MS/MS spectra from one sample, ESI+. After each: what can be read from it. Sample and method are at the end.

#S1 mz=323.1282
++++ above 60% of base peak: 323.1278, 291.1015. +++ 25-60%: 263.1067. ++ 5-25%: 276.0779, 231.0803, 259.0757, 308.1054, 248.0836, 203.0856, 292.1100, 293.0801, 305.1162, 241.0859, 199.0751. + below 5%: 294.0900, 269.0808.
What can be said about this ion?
The ion is C20H19O4+. (p = 1.00). Elutes at 1.9 min.
Fragment ions: 199.0751: C13H11O2+; 203.0856: C16H11+; 231.0803: C17H11O+ (loss of C3H8O3); 241.0859: C15H13O3+ (loss of C5H6O); 248.0836: C17H12O2+•; 259.0757: C18H11O2+ (loss of C2H8O2); 263.1067: C18H15O2+ (loss of C2H4O2); 269.0808: C16H13O4+ (loss of C4H6); 276.0779: C18H12O3+•; 291.1015: C19H15O3+ (loss of CH4O); 292.1100: C19H16O3+•; 293.0801: C18H13O4+ (loss of C2H6); 308.1054: C19H16O4+•; 323.1278: C20H19O4+ (precursor)

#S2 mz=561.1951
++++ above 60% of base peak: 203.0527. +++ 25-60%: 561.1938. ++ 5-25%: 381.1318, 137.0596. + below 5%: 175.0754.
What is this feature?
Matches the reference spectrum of Tanegoside (Not validated). Formula C26H34O12, ion [M+Na]+, structure COc1cc(C2OCC(C(OC3OC(CO)C(O)C(O)C3O)c3ccc(O)c(OC)c3)C2CO)ccc1O. No standard was run, so an isomer is possible. Elutes at 1.9 min.
Fragment ions: 137.0596: C8H9O2+; 175.0754: C11H11O2+; 203.0527: C6H12NaO6+; 381.1318: C20H22NaO6+; 561.1938: C26H34NaO12+ (precursor)

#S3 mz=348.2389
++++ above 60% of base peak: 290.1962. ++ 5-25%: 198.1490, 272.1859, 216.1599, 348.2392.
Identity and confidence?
Ion formula probably C17H34NO6+. This ion alone may not settle the call. (p = 0.50). Elutes at 2.0 min.
Fragment ions: 198.1490: C11H20NO2+; 216.1599: C11H22NO3+; 272.1859: C14H26NO4+ (loss of C3H8O2); 290.1962: C14H28NO5+ (loss of C3H6O); 348.2392: C17H34NO6+ (precursor)

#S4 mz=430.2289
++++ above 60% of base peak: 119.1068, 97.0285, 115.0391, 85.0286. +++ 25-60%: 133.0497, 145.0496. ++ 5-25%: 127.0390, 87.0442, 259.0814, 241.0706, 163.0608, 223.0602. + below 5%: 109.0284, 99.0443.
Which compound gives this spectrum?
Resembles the [M+NH4]+ spectrum of 3-Hexenylvicianoside (CCC=CCCOC1OC(COC2OCC(O)C(O)C2O)C(O)C(O)C1O, m/z 412.2177); the precursor differs by +H2O. That gives C17H36NO11+. The formula is firmer than the structure. Elutes at 2.0 min.
Fragment ions: 85.0286: C4H5O2+; 87.0442: C4H7O2+; 97.0285: C5H5O2+; 99.0443: C5H7O2+; 109.0284: C6H5O2+; 115.0391: C5H7O3+; 119.1068: C6H15O2+; 127.0390: C6H7O3+; 133.0497: C5H9O4+; 145.0496: C6H9O4+; 163.0608: C6H11O5+; 223.0602: C11H11O5+

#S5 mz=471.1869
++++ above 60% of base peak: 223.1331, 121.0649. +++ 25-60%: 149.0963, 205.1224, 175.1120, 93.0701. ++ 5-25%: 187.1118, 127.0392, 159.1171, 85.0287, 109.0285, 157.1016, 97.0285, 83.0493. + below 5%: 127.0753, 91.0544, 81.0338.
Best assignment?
Ion formula probably C22H31O11+. (p = 0.51). Elutes at 2.0 min.
Fragment ions: 81.0338: C5H5O+; 83.0493: C5H7O+; 85.0287: C4H5O2+; 91.0544: C7H7+; 93.0701: C7H9+; 97.0285: C5H5O2+; 109.0285: C6H5O2+; 121.0649: C8H9O+; 127.0392: C6H7O3+; 127.0753: C7H11O2+; 149.0963: C10H13O+; 157.1016: C12H13+; 159.1171: C12H15+; 175.1120: C12H15O+; 187.1118: C13H15O+; 205.1224: C13H17O2+; 223.1331: C13H19O3+

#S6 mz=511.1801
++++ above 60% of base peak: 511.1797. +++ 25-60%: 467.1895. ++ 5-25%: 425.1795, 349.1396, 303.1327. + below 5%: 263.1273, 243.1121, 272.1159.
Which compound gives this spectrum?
Ion C22H32NaO12+, likely [M+Na]+ of C22H32O12; structure open. (p = 0.93). Elutes at 2.0 min.
Fragment ions: 263.1273: C15H19O4+; 425.1795: C19H30NaO9+ (loss of C3H2O3); 467.1895: C21H32NaO10+ (loss of CO2); 511.1797: C22H32NaO12+ (precursor)

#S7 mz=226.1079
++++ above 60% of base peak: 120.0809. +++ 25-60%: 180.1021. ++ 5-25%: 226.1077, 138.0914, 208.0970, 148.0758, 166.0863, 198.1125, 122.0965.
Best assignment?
Level 3: related to the [M+H]+ ion of 3-[5-acetyl-4-(carboxymethyl)-1H-pyrrol-3-yl]propanoic acid, CC(=O)c1[nH]cc(CCC(=O)O)c1CC(=O)O, with +H2 -O (-13.9793 Da). That gives C11H15NO4 ([M+H]+). The formula is firmer than the structure. Elutes at 2.1 min.
Fragment ions: 120.0809: C8H10N+; 138.0914: C8H12NO+ (loss of C3H4O3); 148.0758: C9H10NO+ (loss of C2H6O3); 166.0863: C9H12NO2+ (loss of C2H4O2); 180.1021: C10H14NO2+ (loss of CH2O2); 208.0970: C11H14NO3+ (loss of H2O); 226.1077: C11H16NO4+ (precursor)

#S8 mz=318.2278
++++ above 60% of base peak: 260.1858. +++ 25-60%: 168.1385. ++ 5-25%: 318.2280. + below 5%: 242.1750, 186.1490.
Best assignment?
Ion formula probably C16H32NO5+. (p = 0.68). Elutes at 2.1 min.
Fragment ions: 168.1385: C10H18NO+; 186.1490: C10H20NO2+; 242.1750: C13H24NO3+ (loss of C3H8O2); 260.1858: C13H26NO4+ (loss of C3H6O); 318.2280: C16H32NO5+ (precursor)

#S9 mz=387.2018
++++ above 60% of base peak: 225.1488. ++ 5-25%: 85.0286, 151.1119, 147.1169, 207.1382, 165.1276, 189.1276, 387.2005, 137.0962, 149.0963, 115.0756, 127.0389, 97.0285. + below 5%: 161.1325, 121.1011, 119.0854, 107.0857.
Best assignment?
Level 3: related to the [M+H]+ ion of Megastigm-5-en-4-one 9-glucoside, CC1=C(CCC(C)OC2OC(CO)C(O)C(O)C2O)C(C)(C)CCC1=O, with +O -H2 (+13.9793 Da). Likely C19H30O8, observed as [M+H]+. The link is tentative. Elutes at 2.1 min.
Fragment ions: 85.0286: C4H5O2+; 97.0285: C5H5O2+; 107.0857: C8H11+; 119.0854: C9H11+; 121.1011: C9H13+; 127.0389: C6H7O3+; 137.0962: C9H13O+; 147.1169: C11H15+; 149.0963: C10H13O+; 165.1276: C11H17O+; 189.1276: C13H17O+; 207.1382: C13H19O2+; 225.1488: C13H21O3+; 387.2005: C19H31O8+ (precursor)

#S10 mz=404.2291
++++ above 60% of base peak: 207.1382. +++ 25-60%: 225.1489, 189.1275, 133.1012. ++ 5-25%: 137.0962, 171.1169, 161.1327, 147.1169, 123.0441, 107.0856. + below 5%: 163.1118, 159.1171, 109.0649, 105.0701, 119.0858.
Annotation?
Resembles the [M+NH4]+ spectrum of a known compound (CC(=O)CCC1=C(C)C(OC2OC(CO)C(O)C(O)C2O)C(O)CC1(C)C, m/z 406.2435); the precursor differs by -H2. Likely C19H30O8, observed as [M+NH4]+. Treat the relationship as a lead only. Elutes at 2.3 min.
Fragment ions: 105.0701: C8H9+; 107.0856: C8H11+; 109.0649: C7H9O+; 119.0858: C9H11+; 133.1012: C10H13+; 147.1169: C11H15+; 161.1327: C12H17+; 171.1169: C13H15+; 189.1275: C13H17O+; 207.1382: C13H19O2+; 225.1489: C13H21O3+

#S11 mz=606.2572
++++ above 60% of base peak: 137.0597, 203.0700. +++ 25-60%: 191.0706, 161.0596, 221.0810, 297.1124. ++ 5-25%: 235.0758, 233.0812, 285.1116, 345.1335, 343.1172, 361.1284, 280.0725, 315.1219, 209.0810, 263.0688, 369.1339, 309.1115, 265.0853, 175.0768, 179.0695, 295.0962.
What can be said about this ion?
Ion C30H40NO12+, likely [M+NH4]+ of C30H36O12; structure open. (p = 1.00). Elutes at 2.3 min.
Fragment ions: 137.0597: C8H9O2+; 161.0596: C10H9O2+; 191.0706: C11H11O3+; 203.0700: C12H11O3+; 209.0810: C11H13O4+; 221.0810: C12H13O4+; 233.0812: C13H13O4+; 235.0758: C16H11O2+; 265.0853: C17H13O3+; 280.0725: C17H12O4+•; 285.1116: C17H17O4+; 295.0962: C18H15O4+; 297.1124: C18H17O4+; 309.1115: C19H17O4+; 315.1219: C18H19O5+; 343.1172: C19H19O6+; 345.1335: C19H21O6+; 361.1284: C19H21O7+; 369.1339: C21H21O6+

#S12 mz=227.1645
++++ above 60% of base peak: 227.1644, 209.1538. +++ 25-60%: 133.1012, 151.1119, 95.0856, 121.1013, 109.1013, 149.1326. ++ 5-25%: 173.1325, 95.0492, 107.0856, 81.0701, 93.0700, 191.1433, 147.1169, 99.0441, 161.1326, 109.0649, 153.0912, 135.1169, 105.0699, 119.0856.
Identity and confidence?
The ion is C13H23O3+. (p = 1.00). Elutes at 2.4 min.
Fragment ions: 81.0701: C6H9+; 93.0700: C7H9+; 95.0492: C6H7O+; 95.0856: C7H11+; 99.0441: C5H7O2+; 105.0699: C8H9+; 107.0856: C8H11+; 109.0649: C7H9O+; 109.1013: C8H13+; 119.0856: C9H11+; 121.1013: C9H13+; 133.1012: C10H13+ (loss of C3H10O3); 135.1169: C10H15+ (loss of C3H8O3); 147.1169: C11H15+ (loss of C2H8O3); 149.1326: C11H17+ (loss of C2H6O3); 151.1119: C10H15O+ (loss of C3H8O2); 153.0912: C9H13O2+ (loss of C4H10O); 161.1326: C12H17+ (loss of CH6O3); 173.1325: C13H17+ (loss of 3 H2O); 191.1433: C13H19O+ (loss of 2 H2O); 209.1538: C13H21O2+ (loss of H2O); 227.1644: C13H23O3+ (precursor)

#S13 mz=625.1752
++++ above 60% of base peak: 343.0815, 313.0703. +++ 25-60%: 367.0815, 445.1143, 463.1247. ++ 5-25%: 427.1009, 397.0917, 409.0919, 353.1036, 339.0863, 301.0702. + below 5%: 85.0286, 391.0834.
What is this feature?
The ion is C28H33O16+. (p = 1.00). Elutes at 2.4 min.
Fragment ions: 85.0286: C4H5O2+; 301.0702: C16H13O6+; 313.0703: C17H13O6+; 339.0863: C19H15O6+; 343.0815: C18H15O7+; 353.1036: C20H17O6+; 367.0815: C20H15O7+; 397.0917: C21H17O8+; 445.1143: C22H21O10+; 463.1247: C22H23O11+

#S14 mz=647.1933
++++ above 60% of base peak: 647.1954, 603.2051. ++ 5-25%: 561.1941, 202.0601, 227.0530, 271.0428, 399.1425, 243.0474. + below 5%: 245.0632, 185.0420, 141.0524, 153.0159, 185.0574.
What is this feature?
Ion C29H36NaO15+, likely [M+Na]+ of C29H36O15; structure open. (p = 0.90). Elutes at 2.4 min.
Fragment ions: 141.0524: C5H10NaO3+; 153.0159: C5H6NaO4+; 185.0420: C6H10NaO5+; 185.0574: C10H10NaO2+; 202.0601: C10H11NaO3+•; 227.0530: C8H12NaO6+; 243.0474: C8H12NaO7+; 245.0632: C8H14NaO7+; 271.0428: C9H12NaO8+; 399.1425: C20H24NaO7+; 561.1941: C26H34NaO12+ (loss of C3H2O3); 603.2051: C28H36NaO13+ (loss of CO2); 647.1954: C29H36NaO15+ (precursor)
Possible structures for C29H36O15 [M+Na]+ (probability): COc1cc(C=CCO)ccc1OC(CO)C(O)c1ccc(OC2OC(COC(=O)CC(=O)O)C(O)C(O)C2O)c(OC)c1 (in silico) 0.15; other 0.85

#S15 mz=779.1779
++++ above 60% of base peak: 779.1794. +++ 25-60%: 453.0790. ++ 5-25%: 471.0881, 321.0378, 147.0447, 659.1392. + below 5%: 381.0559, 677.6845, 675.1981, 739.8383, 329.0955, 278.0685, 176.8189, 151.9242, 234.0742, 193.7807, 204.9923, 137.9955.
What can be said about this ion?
[M+Na]+ of C36H36O18: Isoorientin 2''-[p-coumaroyl-(->6)-glucoside], O=C(C=Cc1ccc(O)cc1)OCC1OC(OC2C(c3c(O)cc4oc(-c5ccc(O)c(O)c5)cc(=O)c4c3O)OC(CO)C(O)C2O)C(O)C(O)C1O, or an isomer much like it. Likely class: Flavonoids. (p = 0.92). Elutes at 2.5 min.
Fragment ions: 147.0447: C9H7O2+; 321.0378: C16H10NaO6+; 453.0790: C21H18NaO10+; 779.1794: C36H36NaO18+ (precursor)
Possible structures for C36H36O18 [M+Na]+ (probability): Isoorientin 2''-[p-coumaroyl-(->6)-glucoside], O=C(C=Cc1ccc(O)cc1)OCC1OC(OC2C(c3c(O)cc4oc(-c5ccc(O)c(O)c5)cc(=O)c4c3O)OC(CO)C(O)C2O)C(O)C(O)C1O 0.24; other 0.76

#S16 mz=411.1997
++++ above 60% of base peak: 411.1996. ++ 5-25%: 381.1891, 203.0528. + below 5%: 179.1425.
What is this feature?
Ion C19H32NaO8+, likely [M+Na]+ of C19H32O8; structure open. (p = 0.97). Elutes at 2.5 min.
Fragment ions: 179.1425: C12H19O+; 203.0528: C6H12NaO6+; 381.1891: C18H30NaO7+ (loss of CH2O); 411.1996: C19H32NaO8+ (precursor)

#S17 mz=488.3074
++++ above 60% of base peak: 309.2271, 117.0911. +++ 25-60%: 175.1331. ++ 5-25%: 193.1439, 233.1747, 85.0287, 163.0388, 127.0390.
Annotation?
Ion C21H46NO11+, likely [M+NH4]+ of C21H42O11; structure open. (p = 0.98). Elutes at 2.5 min.
Fragment ions: 85.0287: C4H5O2+; 117.0911: C6H13O2+; 127.0390: C6H7O3+; 163.0388: C9H7O3+; 175.1331: C9H19O3+; 193.1439: C9H21O4+; 233.1747: C12H25O4+; 309.2271: C15H33O6+
Possible structures for C21H42O11 [M+NH4]+ (probability): CC(O)COC(C)COC(C)COC(C)COC(C)COC1OC(CO)C(O)C(O)C1O (in silico) 0.07; CC(CO)OCC(C)OCC(C)OCC(C)OCC(C)OC1OC(CO)C(O)C(O)C1O (in silico) 0.06; other 0.87

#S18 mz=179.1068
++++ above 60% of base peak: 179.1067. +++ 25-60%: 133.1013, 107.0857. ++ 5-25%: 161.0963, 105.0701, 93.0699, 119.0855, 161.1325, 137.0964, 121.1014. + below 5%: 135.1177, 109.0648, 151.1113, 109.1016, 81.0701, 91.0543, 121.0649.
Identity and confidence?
The ion is C11H15O2+. (p = 1.00). Elutes at 2.5 min.
Fragment ions: 81.0701: C6H9+ (loss of C5H6O2); 91.0543: C7H7+ (loss of C4H8O2); 93.0699: C7H9+ (loss of C4H6O2); 105.0701: C8H9+ (loss of C3H6O2); 107.0857: C8H11+ (loss of C3H4O2); 109.0648: C7H9O+ (loss of C4H6O); 109.1016: C8H13+ (loss of C3H2O2); 119.0855: C9H11+ (loss of C2H4O2); 121.0649: C8H9O+ (loss of C3H6O); 121.1014: C9H13+ (loss of C2H2O2); 133.1013: C10H13+ (loss of CH2O2); 135.1177: C10H15+ (loss of CO2); 137.0964: C9H13O+ (loss of C2H2O); 151.1113: C10H15O+ (loss of CO); 161.0963: C11H13O+ (loss of H2O); 179.1067: C11H15O2+ (precursor)

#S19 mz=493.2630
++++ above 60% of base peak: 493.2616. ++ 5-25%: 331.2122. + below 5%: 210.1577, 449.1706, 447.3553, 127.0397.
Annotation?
Ion C21H42NaO11+, likely [M+Na]+ of C21H42O11; structure open. This ion alone may not settle the call. (p = 0.92). Elutes at 2.5 min.
Fragment ions: 127.0397: C6H7O3+; 331.2122: C17H31O6+; 493.2616: C21H42NaO11+ (precursor)

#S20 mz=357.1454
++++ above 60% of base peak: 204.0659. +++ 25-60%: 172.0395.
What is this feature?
Ion C19H21N2O5+, likely [M+H]+ of C19H20N2O5; structure open. (p = 0.76). Elutes at 2.5 min.
Fragment ions: 172.0395: C10H6NO2+; 204.0659: C11H10NO3+

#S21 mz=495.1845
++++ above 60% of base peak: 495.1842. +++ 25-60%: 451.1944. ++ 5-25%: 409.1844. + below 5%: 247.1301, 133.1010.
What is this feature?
Ion C22H32NaO11+, likely [M+Na]+ of C22H32O11; structure open. (p = 0.95). Elutes at 2.6 min.
Fragment ions: 133.1010: C10H13+; 247.1301: C13H20NaO3+; 409.1844: C19H30NaO8+ (loss of C3H2O3); 451.1944: C21H32NaO9+ (loss of CO2); 495.1842: C22H32NaO11+ (precursor)

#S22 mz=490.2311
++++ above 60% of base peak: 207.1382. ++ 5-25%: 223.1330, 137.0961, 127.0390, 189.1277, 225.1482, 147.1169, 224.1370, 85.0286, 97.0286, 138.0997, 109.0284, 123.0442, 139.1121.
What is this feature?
Ion C22H36NO11+, likely [M+NH4]+ of C22H32O11; structure open. (p = 0.92). Elutes at 2.6 min.
Fragment ions: 85.0286: C4H5O2+; 97.0286: C5H5O2+; 109.0284: C6H5O2+; 123.0442: C7H7O2+; 127.0390: C6H7O3+; 137.0961: C9H13O+; 139.1121: C9H15O+; 147.1169: C11H15+; 189.1277: C13H17O+; 207.1382: C13H19O2+; 223.1330: C13H19O3+; 225.1482: C13H21O3+

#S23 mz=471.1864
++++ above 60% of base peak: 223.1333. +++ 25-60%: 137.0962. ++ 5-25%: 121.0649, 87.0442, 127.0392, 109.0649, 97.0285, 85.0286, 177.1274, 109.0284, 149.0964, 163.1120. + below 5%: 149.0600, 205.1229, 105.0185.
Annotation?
Ion formula probably C22H31O11+. (p = 0.78). Elutes at 2.6 min.
Fragment ions: 85.0286: C4H5O2+; 87.0442: C4H7O2+; 97.0285: C5H5O2+; 105.0185: C3H5O4+; 109.0284: C6H5O2+; 109.0649: C7H9O+; 121.0649: C8H9O+; 127.0392: C6H7O3+; 137.0962: C9H13O+; 149.0600: C9H9O2+; 149.0964: C10H13O+; 163.1120: C11H15O+; 177.1274: C12H17O+; 205.1229: C13H17O2+; 223.1333: C13H19O3+

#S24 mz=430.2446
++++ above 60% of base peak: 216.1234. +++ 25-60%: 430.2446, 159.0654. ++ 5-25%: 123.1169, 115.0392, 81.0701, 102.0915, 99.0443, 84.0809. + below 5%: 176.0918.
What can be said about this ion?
The ion is C21H36NO8+. (p = 0.99). Elutes at 2.6 min.
Fragment ions: 81.0701: C6H9+; 84.0809: C5H10N+; 99.0443: C5H7O2+; 102.0915: C5H12NO+; 115.0392: C5H7O3+; 123.1169: C9H15+; 159.0654: C7H11O4+; 176.0918: C7H14NO4+; 216.1234: C10H18NO4+; 430.2446: C21H36NO8+ (precursor)

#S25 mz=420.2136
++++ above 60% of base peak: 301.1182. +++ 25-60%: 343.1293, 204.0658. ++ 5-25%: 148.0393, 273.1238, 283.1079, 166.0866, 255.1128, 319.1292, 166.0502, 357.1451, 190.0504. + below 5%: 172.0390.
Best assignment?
The ion is C21H30N3O6+. (p = 0.96). Elutes at 2.6 min.
Fragment ions: 148.0393: C8H6NO2+; 166.0502: C8H8NO3+; 166.0866: C9H12NO2+; 172.0390: C10H6NO2+; 190.0504: C10H8NO3+; 204.0658: C11H10NO3+; 255.1128: C15H15N2O2+; 273.1238: C15H17N2O3+; 301.1182: C16H17N2O4+; 319.1292: C16H19N2O5+; 343.1293: C18H19N2O5+ (loss of C3H11NO); 357.1451: C19H21N2O5+ (loss of C2H9NO)

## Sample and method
Organism or sample type: Cucumis melo (melon)
Mass spectrometer: Q Exactive
Material: leaves
Treatment: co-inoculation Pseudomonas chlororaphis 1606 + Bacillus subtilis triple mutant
Time: 5 days
Title: bacterized leaves
